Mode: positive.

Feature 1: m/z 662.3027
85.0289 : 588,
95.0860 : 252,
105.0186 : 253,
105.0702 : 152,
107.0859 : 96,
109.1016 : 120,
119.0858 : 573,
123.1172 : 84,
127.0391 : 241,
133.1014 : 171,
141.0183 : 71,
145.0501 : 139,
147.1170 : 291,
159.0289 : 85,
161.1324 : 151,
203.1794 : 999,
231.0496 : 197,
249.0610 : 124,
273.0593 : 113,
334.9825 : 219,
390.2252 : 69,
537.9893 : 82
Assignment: Likely formula C30H44O15 ([M+NH4]+, ion C30H48NO15+). It comes off at 6.5 min.
Annotated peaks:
m/z 85.0289 C4H5O2+
m/z 95.0860 C7H11+
m/z 105.0186 C3H5O4+
m/z 105.0702 C8H9+
m/z 107.0859 C8H11+
m/z 109.1016 C8H13+
m/z 119.0858 C9H11+
m/z 123.1172 C9H15+
m/z 127.0391 C6H7O3+
m/z 133.1014 C10H13+
m/z 141.0183 C6H5O4+
m/z 145.0501 C6H9O4+
m/z 147.1170 C11H15+
m/z 159.0289 C6H7O5+
m/z 161.1324 C12H17+
m/z 203.1794 C15H23+
m/z 231.0496 C9H11O7+
m/z 249.0610 C9H13O8+

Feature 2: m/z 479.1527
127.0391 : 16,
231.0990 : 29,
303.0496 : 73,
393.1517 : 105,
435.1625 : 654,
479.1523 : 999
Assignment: Likely formula C21H28O11 ([M+Na]+, ion C21H28NaO11+). It comes off at 5.7 min.
Annotated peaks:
m/z 231.0990 C12H16NaO3+
m/z 393.1517 C18H26NaO8+ (loss of C3H2O3)
m/z 435.1625 C20H28NaO9+ (loss of CO2)
m/z 479.1523 C21H28NaO11+ (precursor)

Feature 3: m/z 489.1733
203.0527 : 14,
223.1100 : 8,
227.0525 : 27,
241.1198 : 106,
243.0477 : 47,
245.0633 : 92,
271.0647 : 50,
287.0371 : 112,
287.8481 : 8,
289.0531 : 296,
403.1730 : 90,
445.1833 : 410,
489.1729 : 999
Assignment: Likely formula C23H30O10 ([M+Na]+, ion C23H30NaO10+). It comes off at 5.7 min.
Annotated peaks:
m/z 227.0525 C8H12NaO6+
m/z 241.1198 C14H18NaO2+
m/z 243.0477 C8H12NaO7+
m/z 245.0633 C8H14NaO7+
m/z 287.0371 C9H12NaO9+
m/z 289.0531 C9H14NaO9+
m/z 403.1730 C20H28NaO7+ (loss of C3H2O3)
m/z 445.1833 C22H30NaO8+ (loss of CO2)
m/z 489.1729 C23H30NaO10+ (precursor)

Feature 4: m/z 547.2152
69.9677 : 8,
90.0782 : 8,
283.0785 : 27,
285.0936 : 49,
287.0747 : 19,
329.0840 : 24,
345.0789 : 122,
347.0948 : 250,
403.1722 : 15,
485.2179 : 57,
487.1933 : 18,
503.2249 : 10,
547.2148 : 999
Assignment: Likely formula C26H36O11 ([M+Na]+, ion C26H36NaO11+). It comes off at 5.7 min.
Annotated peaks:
m/z 283.0785 C11H16NaO7+
m/z 285.0936 C11H18NaO7+
m/z 287.0747 C10H16NaO8+
m/z 329.0840 C12H18NaO9+
m/z 345.0789 C12H18NaO10+
m/z 347.0948 C12H20NaO10+
m/z 403.1722 C20H28NaO7+
m/z 487.1933 C24H32NaO9+ (loss of C2H4O2)
m/z 503.2249 C25H36NaO9+ (loss of CO2)
m/z 547.2148 C26H36NaO11+ (precursor)
Possible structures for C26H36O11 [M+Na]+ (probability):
CC(C)=CCc1cc(C=CCOC2OC(COC(=O)CC(C)(O)CC(=O)O)C(O)C(O)C2O)ccc1O (in silico) (0.20)
none of these (0.80)

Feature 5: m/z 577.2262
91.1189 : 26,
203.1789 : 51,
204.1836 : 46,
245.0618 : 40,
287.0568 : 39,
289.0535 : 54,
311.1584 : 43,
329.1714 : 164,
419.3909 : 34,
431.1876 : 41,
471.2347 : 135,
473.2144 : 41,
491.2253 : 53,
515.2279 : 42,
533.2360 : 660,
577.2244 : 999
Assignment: Likely formula C27H38O12 ([M+Na]+, ion C27H38NaO12+). It comes off at 6.1 min.
Annotated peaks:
m/z 203.1789 C15H23+
m/z 287.0568 C15H11O6+
m/z 289.0535 C9H14NaO9+
m/z 329.1714 C18H26NaO4+
m/z 431.1876 C18H32NaO10+
m/z 471.2347 C25H36NaO7+
m/z 473.2144 C24H34NaO8+
m/z 491.2253 C24H36NaO9+ (loss of C3H2O3)
m/z 515.2279 C26H36NaO9+ (loss of CH2O3)
m/z 533.2360 C26H38NaO10+ (loss of CO2)
m/z 577.2244 C27H38NaO12+ (precursor)

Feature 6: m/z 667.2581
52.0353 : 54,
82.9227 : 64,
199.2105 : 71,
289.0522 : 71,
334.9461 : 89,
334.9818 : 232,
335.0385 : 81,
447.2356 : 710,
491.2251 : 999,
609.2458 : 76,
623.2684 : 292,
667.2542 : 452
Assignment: Likely formula C30H44O15 ([M+Na]+, ion C30H44NaO15+). Another ion of the same compound would help confirm this. It comes off at 6.5 min.
Annotated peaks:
m/z 289.0522 C9H14NaO9+
m/z 447.2356 C23H36NaO7+
m/z 491.2251 C24H36NaO9+
m/z 623.2684 C29H44NaO13+ (loss of CO2)
m/z 667.2542 C30H44NaO15+ (precursor)

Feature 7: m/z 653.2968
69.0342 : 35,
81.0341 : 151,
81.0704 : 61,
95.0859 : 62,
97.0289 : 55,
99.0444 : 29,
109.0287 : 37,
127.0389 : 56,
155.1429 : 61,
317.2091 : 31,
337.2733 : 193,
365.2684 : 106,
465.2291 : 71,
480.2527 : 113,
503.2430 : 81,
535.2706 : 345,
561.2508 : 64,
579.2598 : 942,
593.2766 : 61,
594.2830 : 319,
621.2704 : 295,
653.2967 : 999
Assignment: Likely formula C37H40N4O7 ([M+H]+, ion C37H41N4O7+). It comes off at 8.2 min.
Annotated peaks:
m/z 81.0341 C5H5O+
m/z 81.0704 C6H9+
m/z 95.0859 C7H11+
m/z 97.0289 C5H5O2+
m/z 127.0389 C6H7O3+
m/z 155.1429 C10H19O+
m/z 480.2527 C32H34NO3+
m/z 561.2508 C34H33N4O4+ (loss of C3H8O3)
m/z 579.2598 C34H35N4O5+ (loss of C3H6O2)
m/z 593.2766 C35H37N4O5+ (loss of C2H4O2)
m/z 621.2704 C36H37N4O6+ (loss of CH4O)
m/z 653.2967 C37H41N4O7+ (precursor)

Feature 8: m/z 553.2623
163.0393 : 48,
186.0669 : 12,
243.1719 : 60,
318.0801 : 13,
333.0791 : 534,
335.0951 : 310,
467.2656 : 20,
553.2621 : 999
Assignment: Likely formula C26H42O11 ([M+Na]+, ion C26H42NaO11+). It comes off at 5.6 min.
Annotated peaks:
m/z 163.0393 C9H7O3+
m/z 243.1719 C15H24NaO+
m/z 333.0791 C11H18NaO10+
m/z 335.0951 C11H20NaO10+
m/z 553.2621 C26H42NaO11+ (precursor)

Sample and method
Sample origin: Chrysanthemum
MS platform: Orbitrap Fusion
Setting: botanical garden, adult live plants
Material: flower
Study: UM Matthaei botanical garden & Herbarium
